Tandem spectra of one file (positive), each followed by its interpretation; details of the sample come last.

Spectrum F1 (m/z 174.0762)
strong (>30%): 57.0342 [C3H5O+] 146.0813 [C6H12NO3+ (loss of CO)] 148.0967 174.0762 [C7H12NO4+ precursor]
medium (5-30%): 56.0503 [C3H6N+] 72.0448 [C3H6NO+] 86.0603 [C4H8NO+ (loss of C3H4O3)] 104.0710 [C4H10NO2+ (loss of C3H2O2)] 118.0654 128.0706 [C6H10NO2+ (loss of CH2O2)] 132.0661 [C5H10NO3+ (loss of C2H2O)] 132.0806 151.9376 158.0819
Annotation: The ion is C7H12NO4+. It comes off at 166 s.

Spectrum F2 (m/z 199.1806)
strong (>30%): 74.0970 [C4H12N+]
medium (5-30%): 57.0342 [C3H5O+] 72.0450 [C3H6NO+] 83.0860 [C6H11+] 100.0760 [C5H10NO+ (loss of C6H13N)] 128.9510 146.9615 155.9744 176.9805 194.9439 199.1808 [C11H23N2O+ precursor]
weak (<5%): 75.1003
Annotation: C11H23N2O+; most likely C11H22N2O as [M+H]+. No structure assigned. Likely class: Organic carbonic acids and derivatives. It comes off at 184 s.
Ranked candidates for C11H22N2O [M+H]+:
3-cyclohexyl-1,1-diethylurea, CCN(CC)C(=O)NC1CCCCC1, p=0.45
none of these, p=0.55

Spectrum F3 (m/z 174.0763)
strong (>30%): 57.0342 [C3H5O+] 104.0711 [C4H10NO2+ (loss of C3H2O2)] 132.0809 146.0812 [C6H12NO3+ (loss of CO)] 148.0970 174.0763 [C7H12NO4+ precursor]
medium (5-30%): 56.0502 [C3H6N+] 118.0655 125.0024 128.0712 [C6H10NO2+ (loss of CH2O2)] 132.0655 [C5H10NO3+ (loss of C2H2O)] 133.9270 151.9370 158.0817
Annotation: The ion is C7H12NO4+. It comes off at 198 s.

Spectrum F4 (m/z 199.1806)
strong (>30%): 74.0970 [C4H12N+] 100.0760 [C5H10NO+ (loss of C6H13N)]
medium (5-30%): 57.0342 [C3H5O+] 72.0450 [C3H6NO+] 83.0860 [C6H11+] 128.9506 146.9614 194.9441 199.1808 [C11H23N2O+ precursor]
weak (<5%): 75.1004 125.0026 152.0320 172.0967 177.9559
Annotation: C11H23N2O+; most likely C11H22N2O as [M+H]+. No structure assigned. It comes off at 190 s.
Ranked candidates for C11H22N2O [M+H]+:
3-cyclohexyl-1,1-diethylurea, CCN(CC)C(=O)NC1CCCCC1, p=0.45
none of these, p=0.55

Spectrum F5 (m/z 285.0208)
strong (>30%): 108.0447 [C6H6NO+] 156.0113 [C6H6NO2S+ from *S(=O)(=O)c1ccc(N)cc1]
medium (5-30%): 68.0501 [C4H6N+] 92.0499 [C6H6N+ from *c1ccc(N)cc1] 157.0150
Annotation: [M+H]+ of C10H9ClN4O2S: Sulfachloropyridazine, Nc1ccc(S(=O)(=O)Nc2ccc(Cl)nn2)cc1. It comes off at 177 s.
Ranked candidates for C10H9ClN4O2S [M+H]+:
Sulfachloropyridazine, Nc1ccc(S(=O)(=O)Nc2ccc(Cl)nn2)cc1, p=0.91
Sulfaclozine, Nc1ccc(S(=O)(=O)Nc2cncc(Cl)n2)cc1, p=0.04
none of these, p=0.05

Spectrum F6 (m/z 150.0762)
strong (>30%): 56.0502 [C3H6N+ (loss of C2H6O4)] 57.0342 [C3H5O+ (loss of C2H7NO3)] 104.0709 [C4H10NO2+ (loss of CH2O2)] 128.0194 132.0656 [C5H10NO3+ (loss of H2O)]
medium (5-30%): 86.0607 [C4H8NO+ (loss of CH2O2 + H2O)] 86.9930 100.0247 105.9633 107.9604 111.9688 116.9664 122.0814 [C4H12NO3+ (loss of CO)] 146.0298
Annotation: C5H12NO4+; most likely C5H11NO4 as [M+H]+. No structure assigned. It comes off at 167 s.

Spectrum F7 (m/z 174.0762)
strong (>30%): 57.0342 [C3H5O+] 104.0710 [C4H10NO2+ (loss of C3H2O2)] 146.0814 [C6H12NO3+ (loss of CO)] 148.0969 174.0762 [C7H12NO4+ precursor]
medium (5-30%): 56.0501 [C3H6N+] 86.0602 [C4H8NO+ (loss of C3H4O3)] 118.0650 125.0026 128.0706 [C6H10NO2+ (loss of CH2O2)] 132.0657 [C5H10NO3+ (loss of C2H2O)] 132.0806 151.9379 158.0817
Annotation: The ion is C7H12NO4+. It comes off at 181 s.

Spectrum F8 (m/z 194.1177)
strong (>30%): 135.0441 [C8H7O2+ (loss of C3H9N)] 194.1176 [C11H16NO2+ precursor]
medium (5-30%): 58.0658 [C3H8N+] 89.0601 107.0492 [C7H7O+ (loss of C4H9NO)] 109.9589 136.0475 141.9706 142.9817 170.9731
weak (<5%): 93.0703 [C7H9+] 135.1170 [C10H15+ (loss of CHNO2)] 149.0594 [C9H9O2+ (loss of C2H7N)]
Annotation: The ion is C11H16NO2+. It comes off at 206 s.
Ranked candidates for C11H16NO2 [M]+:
(4-carboxyphenyl)methyl-trimethylazanium, C[N+](C)(C)Cc1ccc(C(=O)O)cc1, p=0.15
C[N+](C)(C)CC(=O)c1ccc(O)cc1 (in silico), p=0.07
none of these, p=0.78

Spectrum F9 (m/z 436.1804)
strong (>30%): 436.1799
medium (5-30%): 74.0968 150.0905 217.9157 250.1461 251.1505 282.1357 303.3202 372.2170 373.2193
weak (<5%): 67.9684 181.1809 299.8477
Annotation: No annotation. It comes off at 178 s.

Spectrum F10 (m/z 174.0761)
strong (>30%): 57.0342 [C3H5O+] 104.0709 [C4H10NO2+ (loss of C3H2O2)] 146.0812 [C6H12NO3+ (loss of CO)] 148.0968 174.0760 [C7H12NO4+ precursor]
medium (5-30%): 56.0500 [C3H6N+] 86.0605 [C4H8NO+ (loss of C3H4O3)] 125.0027 128.0704 [C6H10NO2+ (loss of CH2O2)] 128.9504 132.0652 [C5H10NO3+ (loss of C2H2O)] 132.0809 151.9379 158.0813
Annotation: The ion is C7H12NO4+. It comes off at 161 s.

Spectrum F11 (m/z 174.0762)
strong (>30%): 57.0342 [C3H5O+] 104.0709 [C4H10NO2+ (loss of C3H2O2)] 132.0808 146.0811 [C6H12NO3+ (loss of CO)] 148.0968 174.0763 [C7H12NO4+ precursor]
medium (5-30%): 56.0502 [C3H6N+] 86.0606 [C4H8NO+ (loss of C3H4O3)] 125.0024 128.0705 [C6H10NO2+ (loss of CH2O2)] 132.0659 [C5H10NO3+ (loss of C2H2O)] 151.9377 158.0814 159.1041
Annotation: The ion is C7H12NO4+. It comes off at 175 s.

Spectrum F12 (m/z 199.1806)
strong (>30%): 74.0970 [C4H12N+]
medium (5-30%): 57.0342 [C3H5O+] 72.0451 [C3H6NO+] 83.0859 [C6H11+] 100.0761 [C5H10NO+ (loss of C6H13N)] 128.9508 146.9616 194.9438 199.1801 [C11H23N2O+ precursor]
weak (<5%): 75.1003 155.9748 177.9570
Annotation: C11H23N2O+; most likely C11H22N2O as [M+H]+. No structure assigned. It comes off at 196 s.
Ranked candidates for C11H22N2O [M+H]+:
3-cyclohexyl-1,1-diethylurea, CCN(CC)C(=O)NC1CCCCC1, p=0.45
none of these, p=0.55

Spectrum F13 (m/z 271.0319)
strong (>30%): 108.0447 [C6H6NO+] 156.0114 [C6H6NO2S+ from *S(=O)(=O)c1ccc(N)cc1]
medium (5-30%): 68.0502 [C4H6N+] 92.0501 [C6H6N+ from *c1ccc(N)cc1] 116.0282 [C3H6N3S+] 157.0149 220.2816
weak (<5%): 109.0481 158.0076
Annotation: sulfamethizole, C9H10N4O2S2, [M+H]+, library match (level 2). SMILES Cc1nnc(NS(=O)(=O)c2ccc(N)cc2)s1. It comes off at 157 s.

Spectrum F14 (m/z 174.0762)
strong (>30%): 57.0342 [C3H5O+] 104.0711 [C4H10NO2+ (loss of C3H2O2)] 132.0809 146.0812 [C6H12NO3+ (loss of CO)] 148.0966 174.0762 [C7H12NO4+ precursor]
medium (5-30%): 56.0501 [C3H6N+] 86.0605 [C4H8NO+ (loss of C3H4O3)] 125.0024 128.0707 [C6H10NO2+ (loss of CH2O2)] 132.0657 [C5H10NO3+ (loss of C2H2O)] 151.9372 158.0814 159.1038
Annotation: The ion is C7H12NO4+. It comes off at 204 s.

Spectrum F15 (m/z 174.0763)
strong (>30%): 57.0342 [C3H5O+] 104.0710 [C4H10NO2+ (loss of C3H2O2)] 132.0810 146.0813 [C6H12NO3+ (loss of CO)] 148.0968 174.0762 [C7H12NO4+ precursor]
medium (5-30%): 56.0502 [C3H6N+] 86.0607 [C4H8NO+ (loss of C3H4O3)] 118.0650 125.0025 128.0708 [C6H10NO2+ (loss of CH2O2)] 132.0656 [C5H10NO3+ (loss of C2H2O)] 151.9379 158.0812
Annotation: The ion is C7H12NO4+. It comes off at 192 s.

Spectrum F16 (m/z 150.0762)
strong (>30%): 56.0502 [C3H6N+ (loss of C2H6O4)] 57.0342 [C3H5O+ (loss of C2H7NO3)] 104.0709 [C4H10NO2+ (loss of CH2O2)] 128.0194 132.0656 [C5H10NO3+ (loss of H2O)]
medium (5-30%): 80.9456 82.0143 86.0606 [C4H8NO+ (loss of CH2O2 + H2O)] 100.0248 105.9633 111.9686 116.9663 122.0814 [C4H12NO3+ (loss of CO)] 146.0300
Annotation: C5H12NO4+; most likely C5H11NO4 as [M+H]+. No structure assigned. It comes off at 198 s.

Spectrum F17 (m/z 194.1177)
strong (>30%): 135.0441 [C8H7O2+ (loss of C3H9N)] 194.1174 [C11H16NO2+ precursor]
medium (5-30%): 58.0658 [C3H8N+] 89.0600 109.9590 136.0477 141.9703 142.9809 170.9730
weak (<5%): 72.0811 [C4H10N+] 95.0856 [C7H11+ (loss of C4H5NO2)] 131.9504 154.9816 165.0547
Annotation: The ion is C11H16NO2+. It comes off at 160 s.

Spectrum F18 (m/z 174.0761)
strong (>30%): 57.0342 [C3H5O+] 104.0710 [C4H10NO2+ (loss of C3H2O2)] 132.0807 146.0811 [C6H12NO3+ (loss of CO)] 148.0968 174.0761 [C7H12NO4+ precursor]
medium (5-30%): 56.0501 [C3H6N+] 86.0604 [C4H8NO+ (loss of C3H4O3)] 87.0444 [C4H7O2+ (loss of C3H5NO2)] 125.0024 128.0706 [C6H10NO2+ (loss of CH2O2)] 132.0656 [C5H10NO3+ (loss of C2H2O)] 151.9377 158.0813
Annotation: The ion is C7H12NO4+. It comes off at 187 s.

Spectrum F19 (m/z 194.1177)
strong (>30%): 135.0441 [C8H7O2+ (loss of C3H9N)] 194.1176 [C11H16NO2+ precursor]
medium (5-30%): 58.0659 [C3H8N+] 81.0703 [C6H9+] 89.0601 109.9589 131.9510 136.0475 141.9702 142.9815 170.9725
weak (<5%): 70.0656 [C4H8N+] 149.9610 165.0552
Annotation: The ion is C11H16NO2+. It comes off at 195 s.

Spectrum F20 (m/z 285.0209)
strong (>30%): 108.0447 [C6H6NO+] 156.0113 [C6H6NO2S+]
medium (5-30%): 68.0500 [C4H6N+] 74.0969 92.0499 [C6H6N+] 109.1008 157.0153 285.0183 [C10H10ClN4O2S+ precursor]
weak (<5%): 130.0164 [C4H5ClN3+]
Annotation: Sulfachloropyridazine, C10H9ClN4O2S, [M+H]+, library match (level 2). SMILES c1cc(N)ccc1S(=O)(=O)Nc1ccc(Cl)nn1 The isomer Sulfaclozine (Nc1ccc(S(=O)(=O)Nc2cncc(Cl)n2)cc1) fits about as well. Belongs to Benzene and substituted derivatives. It comes off at 193 s.

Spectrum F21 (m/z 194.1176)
strong (>30%): 135.0442 [C8H7O2+ (loss of C3H9N)] 194.1175 [C11H16NO2+ precursor]
medium (5-30%): 58.0659 [C3H8N+] 89.0601 107.0495 [C7H7O+ (loss of C4H9NO)] 109.9589 121.1015 [C9H13+ (loss of C2H3NO2)] 131.9512 136.0474 141.9704 142.9811 154.9817 165.0547 170.9733
Annotation: The ion is C11H16NO2+. It comes off at 173 s.

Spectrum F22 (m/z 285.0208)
strong (>30%): 108.0446 [C6H6NO+] 156.0113 [C6H6NO2S+]
medium (5-30%): 68.0499 [C4H6N+] 92.0499 [C6H6N+] 157.0140 219.9724
weak (<5%): 219.9987
Annotation: Sulfachloropyridazine, C10H9ClN4O2S, [M+H]+, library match (level 2). SMILES Nc1ccc(S(=O)(=O)Nc2ccc(Cl)nn2)cc1 Alternative with the same formula: Sulfaclozine (Nc1ccc(S(=O)(=O)Nc2cncc(Cl)n2)cc1). It comes off at 187 s.

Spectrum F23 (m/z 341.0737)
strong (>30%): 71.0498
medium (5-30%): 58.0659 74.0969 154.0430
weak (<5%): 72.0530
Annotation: No annotation. It comes off at 181 s.

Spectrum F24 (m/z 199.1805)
strong (>30%): 74.0970 [C4H12N+]
medium (5-30%): 57.0342 [C3H5O+] 72.0450 [C3H6NO+] 83.0860 [C6H11+] 100.0762 [C5H10NO+ (loss of C6H13N)] 128.9514 146.9611 155.9746 194.9440 199.1804 [C11H23N2O+ precursor]
weak (<5%): 135.9456 152.0319
Annotation: C11H23N2O+; most likely C11H22N2O as [M+H]+. No structure assigned. Likely class: Organic carbonic acids and derivatives. It comes off at 166 s.
Ranked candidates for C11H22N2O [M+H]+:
3-cyclohexyl-1,1-diethylurea, CCN(CC)C(=O)NC1CCCCC1, p=0.45
none of these, p=0.55

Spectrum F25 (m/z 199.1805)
strong (>30%): 74.0970 [C4H12N+] 100.0761 [C5H10NO+ (loss of C6H13N)]
medium (5-30%): 57.0341 [C3H5O+] 72.0448 [C3H6NO+] 83.0859 [C6H11+] 128.9508 155.9744 194.9431 199.1805 [C11H23N2O+ precursor]
weak (<5%): 75.1003 176.9810 177.9560
Annotation: C11H23N2O+; most likely C11H22N2O as [M+H]+. No structure assigned. Likely class: Organic carbonic acids and derivatives. It comes off at 173 s.
Ranked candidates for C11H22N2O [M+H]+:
3-cyclohexyl-1,1-diethylurea, CCN(CC)C(=O)NC1CCCCC1, p=0.45
none of these, p=0.55

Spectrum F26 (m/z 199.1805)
strong (>30%): 74.0970 [C4H12N+]
medium (5-30%): 57.0341 [C3H5O+] 72.0448 [C3H6NO+] 75.1002 83.0858 [C6H11+] 100.0760 [C5H10NO+ (loss of C6H13N)] 128.9509 152.0316 177.9561 194.9433 199.1803 [C11H23N2O+ precursor]
weak (<5%): 172.0965
Annotation: C11H23N2O+; most likely C11H22N2O as [M+H]+. No structure assigned. Likely class: Organic carbonic acids and derivatives. It comes off at 161 s.
Ranked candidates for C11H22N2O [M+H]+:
3-cyclohexyl-1,1-diethylurea, CCN(CC)C(=O)NC1CCCCC1, p=0.45
none of these, p=0.55

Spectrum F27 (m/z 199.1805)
strong (>30%): 74.0970 [C4H12N+]
medium (5-30%): 57.0342 [C3H5O+] 72.0450 [C3H6NO+] 75.1004 100.0761 [C5H10NO+ (loss of C6H13N)] 128.9508 155.9746 194.9437 199.1804 [C11H23N2O+ precursor]
weak (<5%): 83.0860 [C6H11+] 146.9610 152.0318 172.0968
Annotation: C11H23N2O+; most likely C11H22N2O as [M+H]+. No structure assigned. Likely class: Organic carbonic acids and derivatives. It comes off at 155 s.
Ranked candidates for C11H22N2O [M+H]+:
3-cyclohexyl-1,1-diethylurea, CCN(CC)C(=O)NC1CCCCC1, p=0.45
none of these, p=0.55

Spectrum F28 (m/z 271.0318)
strong (>30%): 108.0447 [C6H6NO+] 156.0114 [C6H6NO2S+ from *S(=O)(=O)c1ccc(N)cc1]
medium (5-30%): 68.0500 74.0970 92.0499 [C6H6N+ from *c1ccc(N)cc1] 116.0279 [C3H6N3S+] 157.0142 219.0457 271.0309 [C9H11N4O2S2+ precursor]
weak (<5%): 84.9599 109.0484
Annotation: Neutral formula C9H10N4O2S2 ([M+H]+); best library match sulfamethizole, SMILES Cc1nnc(NS(=O)(=O)c2ccc(N)cc2)s1. Compound class: Benzenoids / Benzene and substituted derivatives. It comes off at 163 s.

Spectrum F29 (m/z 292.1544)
strong (>30%): 228.1018 [C14H14NO2+ (loss of C2H8O2)] 246.1125 [C14H16NO3+ (loss of C2H6O)]
medium (5-30%): 200.1071 [C13H14NO+ (loss of C3H8O3)] 218.1177 [C13H16NO2+ (loss of C3H6O2)] 247.1163 274.1431 292.1539 [C16H22NO4+ precursor]
weak (<5%): 74.0970 [C4H12N+] 229.1048
Annotation: C16H22NO4+; most likely C16H21NO4 as [M+H]+. No structure assigned. It comes off at 199 s.

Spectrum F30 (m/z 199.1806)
strong (>30%): 74.0970 [C4H12N+]
medium (5-30%): 57.0342 [C3H5O+] 72.0448 [C3H6NO+] 75.1004 83.0858 [C6H11+] 100.0760 [C5H10NO+ (loss of C6H13N)] 128.9502 194.9423 199.1808 [C11H23N2O+ precursor]
weak (<5%): 55.0549 [C4H7+] 125.0026 146.9614 176.9793 177.9566
Annotation: C11H23N2O+; most likely C11H22N2O as [M+H]+. No structure assigned. Likely class: Organic carbonic acids and derivatives. It comes off at 179 s.
Ranked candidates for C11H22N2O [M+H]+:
3-cyclohexyl-1,1-diethylurea, CCN(CC)C(=O)NC1CCCCC1, p=0.45
none of these, p=0.55

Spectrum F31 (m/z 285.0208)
strong (>30%): 108.0447 [C6H6NO+] 156.0114 [C6H6NO2S+]
medium (5-30%): 68.0501 [C4H6N+] 92.0500 [C6H6N+] 157.0147
weak (<5%): 130.0166 [C4H5ClN3+]
Annotation: [M+H]+, C10H9ClN4O2S, Nc1ccc(S(=O)(=O)Nc2ccc(Cl)nn2)cc1, Sulfachloropyridazine [level 2] Alternative with the same formula: Sulfaclozine (Nc1ccc(S(=O)(=O)Nc2cncc(Cl)n2)cc1). It comes off at 182 s.

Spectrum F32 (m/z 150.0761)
strong (>30%): 56.0501 [C3H6N+ (loss of C2H6O4)] 57.0342 [C3H5O+ (loss of C2H7NO3)] 104.0710 [C4H10NO2+ (loss of CH2O2)] 128.0195 132.0656 [C5H10NO3+ (loss of H2O)]
medium (5-30%): 82.0144 86.0605 [C4H8NO+ (loss of CH2O2 + H2O)] 100.0248 105.9634 107.9603 111.9686 116.9663 122.0814 [C4H12NO3+ (loss of CO)] 146.0301
Annotation: C5H12NO4+; most likely C5H11NO4 as [M+H]+. No structure assigned. It comes off at 173 s.

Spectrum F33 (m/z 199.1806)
strong (>30%): 74.0970 [C4H12N+]
medium (5-30%): 57.0341 [C3H5O+] 72.0451 [C3H6NO+] 83.0859 [C6H11+] 100.0762 [C5H10NO+ (loss of C6H13N)] 128.9508 146.9610 177.9560 194.9436 199.1805 [C11H23N2O+ precursor]
weak (<5%): 75.1005 155.9748
Annotation: C11H23N2O+; most likely C11H22N2O as [M+H]+. No structure assigned. Likely class: Organic carbonic acids and derivatives. It comes off at 201 s.
Ranked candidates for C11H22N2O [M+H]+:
3-cyclohexyl-1,1-diethylurea, CCN(CC)C(=O)NC1CCCCC1, p=0.45
none of these, p=0.55

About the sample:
Mass spectrometer: Q Exactive HF
Preparation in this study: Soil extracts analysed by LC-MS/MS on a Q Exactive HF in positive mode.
Run type: pooled QC
Data set: Tuebingen Forest Soil Meta-Metabolome
Tags: Soil, Meta-Metabolome
Repository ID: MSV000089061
